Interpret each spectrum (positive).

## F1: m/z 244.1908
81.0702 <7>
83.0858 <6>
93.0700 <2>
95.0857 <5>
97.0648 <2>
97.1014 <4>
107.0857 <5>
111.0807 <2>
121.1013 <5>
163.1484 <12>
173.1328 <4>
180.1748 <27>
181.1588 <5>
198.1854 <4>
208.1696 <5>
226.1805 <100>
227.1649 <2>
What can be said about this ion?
Likely formula C13H25NO3 ([M+H]+, ion C13H26NO3+). Likely class: Fatty Acyls. Eluted at 3.4 min.
Structure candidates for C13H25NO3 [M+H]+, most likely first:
- 13-amino-13-oxotridecanoic acid, NC(=O)CCCCCCCCCCCC(=O)O (in silico) 0.21
- something else 0.79
Peaks:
- 81.0702 C6H9+
- 83.0858 C6H11+
- 95.0857 C7H11+
- 97.1014 C7H13+
- 107.0857 C8H11+
- 121.1013 C9H13+
- 163.1484 C12H19+
- 173.1328 C13H17+
- 180.1748 C12H22N+
- 181.1588 C12H21O+
- 198.1854 C12H24NO+
- 208.1696 C13H22NO+
- 226.1805 C13H24NO2+

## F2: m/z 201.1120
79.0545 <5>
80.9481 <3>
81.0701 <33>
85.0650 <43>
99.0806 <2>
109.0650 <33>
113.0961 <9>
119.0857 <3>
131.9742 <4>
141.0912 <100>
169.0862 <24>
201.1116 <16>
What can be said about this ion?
Composition C10H17O4+; not identified further. Eluted at 3.4 min.
Peaks:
- 79.0545 C6H7+
- 81.0701 C6H9+
- 85.0650 C5H9O+
- 109.0650 C7H9O+
- 113.0961 C7H13O+
- 141.0912 C8H13O2+
- 169.0862 C9H13O3+
- 201.1116 C10H17O4+ (precursor)

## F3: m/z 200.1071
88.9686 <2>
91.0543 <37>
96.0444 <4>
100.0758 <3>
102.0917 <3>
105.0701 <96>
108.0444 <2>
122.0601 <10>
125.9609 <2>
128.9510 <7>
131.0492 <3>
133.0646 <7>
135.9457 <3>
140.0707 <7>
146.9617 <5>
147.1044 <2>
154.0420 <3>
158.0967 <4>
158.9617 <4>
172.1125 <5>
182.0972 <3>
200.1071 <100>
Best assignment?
Likely formula C13H13NO ([M+H]+, ion C13H14NO+). Eluted at 3.5 min.
Structure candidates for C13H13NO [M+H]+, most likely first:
- 3-phenyl-1-(1H-pyrrol-2-yl)propan-1-one, O=C(CCc1ccccc1)c1ccc[nH]1 0.33
- 3-Phenyl-1-(pyrrol-1-yl)propan-1-one, O=C(CCc1ccccc1)n1cccc1 0.04
- something else 0.63
Peaks:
- 91.0543 C7H7+
- 96.0444 C5H6NO+
- 105.0701 C8H9+
- 122.0601 C7H8NO+
- 133.0646 C9H9O+
- 158.0967 C11H12N+
- 172.1125 C12H14N+
- 200.1071 C13H14NO+ (precursor)

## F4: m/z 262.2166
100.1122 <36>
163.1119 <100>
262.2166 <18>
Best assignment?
Composition C17H28NO+; not identified further. Eluted at 3.3 min.
Peaks:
- 100.1122 C6H14N+
- 163.1119 C11H15O+
- 262.2166 C17H28NO+ (precursor)

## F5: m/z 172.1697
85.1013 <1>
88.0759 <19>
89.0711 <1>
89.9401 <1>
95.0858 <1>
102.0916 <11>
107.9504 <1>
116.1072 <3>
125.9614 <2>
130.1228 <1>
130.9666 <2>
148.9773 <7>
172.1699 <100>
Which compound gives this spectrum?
Likely formula C10H21NO ([M+H]+, ion C10H22NO+). Eluted at 4.1 min.
Structure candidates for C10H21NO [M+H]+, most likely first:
- Decanamide, CCCCCCCCCC(N)=O 0.12
- N,N-Dimethyloctanamide, CCCCCCCC(=O)N(C)C 0.07
- something else 0.81
Peaks:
- 85.1013 C6H13+
- 88.0759 C4H10NO+
- 102.0916 C5H12NO+
- 116.1072 C6H14NO+
- 172.1699 C10H22NO+ (precursor)

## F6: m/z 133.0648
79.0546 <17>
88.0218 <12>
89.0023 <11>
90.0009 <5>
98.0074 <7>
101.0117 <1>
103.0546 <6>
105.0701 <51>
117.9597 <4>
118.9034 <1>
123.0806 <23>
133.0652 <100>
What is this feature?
Composition C9H9O+; not identified further. Likely class: Benzene and substituted derivatives. Eluted at 4.1 min.
Peaks:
- 79.0546 C6H7+
- 103.0546 C8H7+
- 105.0701 C8H9+
- 133.0652 C9H9O+ (precursor)

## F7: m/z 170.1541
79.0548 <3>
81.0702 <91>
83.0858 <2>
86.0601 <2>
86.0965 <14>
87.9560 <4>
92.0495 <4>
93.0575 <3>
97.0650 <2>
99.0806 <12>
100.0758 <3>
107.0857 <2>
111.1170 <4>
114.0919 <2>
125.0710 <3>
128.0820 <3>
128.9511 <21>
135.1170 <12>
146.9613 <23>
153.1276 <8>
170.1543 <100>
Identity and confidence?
Composition C10H20NO+; not identified further. Eluted at 3.8 min.
Peaks:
- 81.0702 C6H9+
- 86.0965 C5H12N+
- 99.0806 C6H11O+
- 111.1170 C8H15+
- 135.1170 C10H15+
- 153.1276 C10H17O+
- 170.1543 C10H20NO+ (precursor)

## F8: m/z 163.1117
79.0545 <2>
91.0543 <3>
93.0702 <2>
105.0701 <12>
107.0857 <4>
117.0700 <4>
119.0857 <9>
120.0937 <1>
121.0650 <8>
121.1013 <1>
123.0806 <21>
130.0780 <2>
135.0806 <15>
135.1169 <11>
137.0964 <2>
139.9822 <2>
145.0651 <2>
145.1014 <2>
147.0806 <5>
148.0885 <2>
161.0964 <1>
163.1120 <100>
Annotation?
Composition C11H15O+; not identified further. Possibly formed in the source. Eluted at 3.3 min.
Peaks:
- 79.0545 C6H7+
- 91.0543 C7H7+
- 93.0702 C7H9+
- 105.0701 C8H9+
- 107.0857 C8H11+
- 117.0700 C9H9+
- 119.0857 C9H11+
- 121.0650 C8H9O+
- 121.1013 C9H13+
- 123.0806 C8H11O+
- 135.0806 C9H11O+
- 135.1169 C10H15+
- 137.0964 C9H13O+
- 145.1014 C11H13+
- 147.0806 C10H11O+
- 163.1120 C11H15O+ (precursor)

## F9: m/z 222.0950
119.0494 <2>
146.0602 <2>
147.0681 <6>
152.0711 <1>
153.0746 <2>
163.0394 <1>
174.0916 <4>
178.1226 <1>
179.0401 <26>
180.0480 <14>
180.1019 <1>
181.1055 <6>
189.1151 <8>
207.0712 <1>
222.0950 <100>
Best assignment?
Likely formula C12H15NOS ([M+H]+, ion C12H16NOS+). Eluted at 3.7 min.
Peaks:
- 119.0494 C8H7O+
- 146.0602 C9H8NO+
- 147.0681 C9H9NO+•
- 174.0916 C11H12NO+
- 178.1226 C11H16NO+
- 179.0401 C9H9NOS+•
- 180.0480 C9H10NOS+
- 189.1151 C12H15NO+•
- 222.0950 C12H16NOS+ (precursor)

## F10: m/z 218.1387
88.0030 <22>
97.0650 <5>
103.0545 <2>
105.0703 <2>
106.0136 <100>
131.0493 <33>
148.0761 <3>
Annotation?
Composition C10H20NO4+; not identified further. Eluted at 4.0 min.
Peaks:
- 88.0030 C2H2NO3+
- 97.0650 C6H9O+
- 106.0136 C2H4NO4+

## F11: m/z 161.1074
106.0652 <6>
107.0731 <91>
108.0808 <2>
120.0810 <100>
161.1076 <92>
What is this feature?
Composition C10H13N2+; not identified further. Likely class: Organonitrogen compounds. Eluted at 3.5 min.
Peaks:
- 106.0652 C7H8N+
- 107.0731 C7H9N+•
- 120.0810 C8H10N+
- 161.1076 C10H13N2+ (precursor)

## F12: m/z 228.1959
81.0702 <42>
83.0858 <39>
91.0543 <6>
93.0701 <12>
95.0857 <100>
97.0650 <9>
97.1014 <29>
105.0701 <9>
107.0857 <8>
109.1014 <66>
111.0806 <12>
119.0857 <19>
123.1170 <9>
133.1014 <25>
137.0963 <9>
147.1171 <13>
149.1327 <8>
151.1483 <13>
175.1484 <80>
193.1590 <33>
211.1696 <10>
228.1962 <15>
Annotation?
Composition C13H26NO2+; not identified further. Likely class: Fatty Acyls. Eluted at 3.7 min.
Peaks:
- 81.0702 C6H9+
- 83.0858 C6H11+
- 91.0543 C7H7+
- 93.0701 C7H9+
- 95.0857 C7H11+
- 97.0650 C6H9O+
- 97.1014 C7H13+
- 105.0701 C8H9+
- 107.0857 C8H11+
- 109.1014 C8H13+
- 111.0806 C7H11O+
- 119.0857 C9H11+
- 123.1170 C9H15+
- 133.1014 C10H13+
- 147.1171 C11H15+
- 149.1327 C11H17+
- 151.1483 C11H19+
- 175.1484 C13H19+
- 193.1590 C13H21O+
- 211.1696 C13H23O2+
- 228.1962 C13H26NO2+ (precursor)

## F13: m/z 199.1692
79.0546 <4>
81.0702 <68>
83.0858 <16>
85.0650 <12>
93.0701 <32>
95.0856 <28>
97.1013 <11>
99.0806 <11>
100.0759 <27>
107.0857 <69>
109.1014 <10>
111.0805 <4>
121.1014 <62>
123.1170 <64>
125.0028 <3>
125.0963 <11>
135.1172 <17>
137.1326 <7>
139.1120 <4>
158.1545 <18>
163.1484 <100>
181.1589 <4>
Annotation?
Composition C12H23O2+; not identified further. Eluted at 3.9 min.
Peaks:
- 81.0702 C6H9+
- 83.0858 C6H11+
- 85.0650 C5H9O+
- 93.0701 C7H9+
- 95.0856 C7H11+
- 97.1013 C7H13+
- 99.0806 C6H11O+
- 107.0857 C8H11+
- 109.1014 C8H13+
- 111.0805 C7H11O+
- 121.1014 C9H13+
- 123.1170 C9H15+
- 125.0963 C8H13O+
- 135.1172 C10H15+
- 137.1326 C10H17+
- 139.1120 C9H15O+
- 163.1484 C12H19+
- 181.1589 C12H21O+

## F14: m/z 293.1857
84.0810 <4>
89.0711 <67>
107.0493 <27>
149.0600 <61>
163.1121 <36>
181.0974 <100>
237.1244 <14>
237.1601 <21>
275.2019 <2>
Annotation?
Likely formula C16H24N2O3 ([M+H]+, ion C16H25N2O3+). Likely class: Benzene and substituted derivatives. Eluted at 4.2 min.
Structure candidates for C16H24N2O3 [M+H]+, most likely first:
- CCC(=O)NNC(=O)CCc1ccc(O)c(C(C)(C)C)c1 (in silico) 0.19
- something else 0.81
Peaks:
- 84.0810 C5H10N+
- 89.0711 C3H9N2O+
- 107.0493 C7H7O+
- 149.0600 C9H9O2+
- 163.1121 C11H15O+
- 181.0974 C9H13N2O2+
- 237.1244 C12H17N2O3+
- 237.1601 C13H21N2O2+

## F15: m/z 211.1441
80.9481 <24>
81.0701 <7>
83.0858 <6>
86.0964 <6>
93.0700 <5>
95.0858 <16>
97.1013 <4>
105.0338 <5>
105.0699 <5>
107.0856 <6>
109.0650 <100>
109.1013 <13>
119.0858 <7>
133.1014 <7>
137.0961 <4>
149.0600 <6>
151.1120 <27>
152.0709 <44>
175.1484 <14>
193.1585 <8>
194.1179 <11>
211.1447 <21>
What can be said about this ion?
Composition C11H19N2O2+; not identified further. Eluted at 3.7 min.
Peaks:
- 81.0701 C6H9+
- 83.0858 C6H11+
- 86.0964 C5H12N+
- 93.0700 C7H9+
- 95.0858 C7H11+
- 97.1013 C7H13+
- 105.0338 C7H5O+
- 105.0699 C8H9+
- 107.0856 C8H11+
- 109.0650 C7H9O+
- 109.1013 C8H13+
- 119.0858 C9H11+
- 133.1014 C10H13+
- 137.0961 C9H13O+
- 151.1120 C10H15O+
- 152.0709 C8H10NO2+
- 194.1179 C11H16NO2+
- 211.1447 C11H19N2O2+ (precursor)

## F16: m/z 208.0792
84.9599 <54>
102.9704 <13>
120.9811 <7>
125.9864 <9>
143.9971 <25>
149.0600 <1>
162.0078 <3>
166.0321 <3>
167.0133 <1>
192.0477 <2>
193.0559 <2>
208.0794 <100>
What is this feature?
Not annotated. Eluted at 3.8 min.

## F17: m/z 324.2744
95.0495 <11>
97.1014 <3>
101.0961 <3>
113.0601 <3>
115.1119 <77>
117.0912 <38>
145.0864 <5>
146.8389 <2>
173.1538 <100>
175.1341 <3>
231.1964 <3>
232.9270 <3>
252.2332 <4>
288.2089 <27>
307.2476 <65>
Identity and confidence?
Likely formula C16H34O5 ([M+NH4]+, ion C16H38NO5+). Likely class: Organooxygen compounds. Eluted at 4.2 min.
Structure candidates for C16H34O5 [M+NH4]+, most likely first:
- CCCCOCC(C)OCC(C)OCC(C)OCC(C)O 0.45
- 3-[3-[3-(3-butoxypropoxy)propoxy]propoxy]propan-1-ol, CCCCOCCCOCCCOCCCOCCCO 0.16
- 2-[2-[2-(2-butoxypropoxy)propoxy]propoxy]propan-1-ol, CCCCOC(C)COC(C)COC(C)COC(C)CO 0.04
- something else 0.35
Peaks:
- 95.0495 C6H7O+
- 115.1119 C7H15O+
- 117.0912 C6H13O2+
- 145.0864 C7H13O3+
- 173.1538 C10H21O2+
- 307.2476 C16H35O5+

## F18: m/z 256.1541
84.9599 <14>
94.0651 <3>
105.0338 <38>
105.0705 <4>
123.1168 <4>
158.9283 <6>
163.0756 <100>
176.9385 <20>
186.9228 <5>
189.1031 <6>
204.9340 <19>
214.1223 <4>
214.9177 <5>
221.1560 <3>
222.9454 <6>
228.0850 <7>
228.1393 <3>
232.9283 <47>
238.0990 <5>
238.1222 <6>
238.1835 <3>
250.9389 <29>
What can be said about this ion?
Likely formula C13H18O4 ([M+NH4]+, ion C13H22NO4+). Likely class: Benzene and substituted derivatives. Eluted at 3.4 min.
Structure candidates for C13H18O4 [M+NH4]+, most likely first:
- 1-(2-hydroxypropoxy)propan-2-yl benzoate, CC(O)COCC(C)OC(=O)c1ccccc1 0.04
- 2-(2-hydroxypropoxy)propyl benzoate, CC(O)COC(C)COC(=O)c1ccccc1 0.04
- 1-(1-hydroxypropan-2-yloxy)propan-2-yl benzoate, CC(CO)OCC(C)OC(=O)c1ccccc1 0.04
- something else 0.88
Peaks:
- 105.0338 C7H5O+
- 123.1168 C9H15+
- 163.0756 C10H11O2+

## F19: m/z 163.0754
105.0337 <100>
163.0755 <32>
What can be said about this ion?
Likely formula C10H10O2 ([M+H]+, ion C10H11O2+). Eluted at 3.4 min.
Structure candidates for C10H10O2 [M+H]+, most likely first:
- Allyl benzoate, C=CCOC(=O)c1ccccc1 0.35
- Benzoylacetone, CC(=O)CC(=O)c1ccccc1 0.15
- 1-hexa-1,3,5-triynoxybutan-2-ol, C#CC#CC#COCC(O)CC 0.14
- something else 0.36
Peaks:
- 105.0337 C7H5O+
- 163.0755 C10H11O2+ (precursor)

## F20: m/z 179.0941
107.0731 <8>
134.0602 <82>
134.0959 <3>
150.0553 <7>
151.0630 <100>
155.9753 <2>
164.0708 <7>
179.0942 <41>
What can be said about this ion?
Unassigned. Eluted at 4.3 min.

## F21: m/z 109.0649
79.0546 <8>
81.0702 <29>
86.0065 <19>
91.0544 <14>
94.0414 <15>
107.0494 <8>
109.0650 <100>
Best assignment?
Likely formula C7H8O ([M+H]+, ion C7H9O+). Likely class: Phenols. Eluted at 3.7 min.
Structure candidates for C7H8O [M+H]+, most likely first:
- O-Cresol, Cc1ccccc1O 0.11
- p-cresol, Cc1ccc(O)cc1 0.06
- Cc1cccc(O)c1 0.04
- something else 0.79
Peaks:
- 79.0546 C6H7+
- 81.0702 C6H9+
- 91.0544 C7H7+
- 94.0414 C6H6O+•
- 109.0650 C7H9O+ (precursor)

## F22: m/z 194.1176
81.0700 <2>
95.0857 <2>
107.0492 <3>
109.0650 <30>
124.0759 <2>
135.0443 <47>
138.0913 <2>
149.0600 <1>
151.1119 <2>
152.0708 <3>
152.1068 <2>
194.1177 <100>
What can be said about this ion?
Composition C11H16NO2+; not identified further. Eluted at 3.8 min.
Peaks:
- 107.0492 C7H7O+
- 109.0650 C7H9O+
- 124.0759 C7H10NO+
- 135.0443 C8H7O2+
- 138.0913 C8H12NO+
- 152.0708 C8H10NO2+
- 152.1068 C9H14NO+
- 194.1177 C11H16NO2+ (precursor)

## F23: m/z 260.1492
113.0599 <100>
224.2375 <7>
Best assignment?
Composition C12H22NO5+; not identified further. Eluted at 3.9 min.
Peaks:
- 113.0599 C6H9O2+

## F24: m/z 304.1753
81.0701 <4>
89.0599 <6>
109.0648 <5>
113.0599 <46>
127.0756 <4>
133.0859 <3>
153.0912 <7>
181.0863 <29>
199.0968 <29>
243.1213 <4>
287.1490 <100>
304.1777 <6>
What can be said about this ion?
Best ion formula, uncertain: C14H26NO6+. Eluted at 3.3 min.
Peaks:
- 89.0599 C4H9O2+
- 109.0648 C7H9O+
- 113.0599 C6H9O2+
- 127.0756 C7H11O2+
- 153.0912 C9H13O2+
- 199.0968 C10H15O4+
- 287.1490 C14H23O6+
- 304.1777 C14H26NO6+ (precursor)

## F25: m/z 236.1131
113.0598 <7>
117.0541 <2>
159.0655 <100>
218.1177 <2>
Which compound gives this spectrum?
triacetin, CC(=O)OCC(COC(C)=O)OC(C)=O; C9H14O6, [M+NH4]+. No standard was run. Eluted at 3.5 min.
Structure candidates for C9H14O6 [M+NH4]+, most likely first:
- triacetin, CC(=O)OCC(COC(C)=O)OC(C)=O 0.91
- something else 0.09
Peaks:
- 113.0598 C6H9O2+
- 159.0655 C7H11O4+

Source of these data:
Organism: Homo sapiens
Instrument: Q Exactive
This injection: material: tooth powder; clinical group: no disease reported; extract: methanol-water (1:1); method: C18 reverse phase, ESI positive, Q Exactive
Data set: phase2 1000 teeth
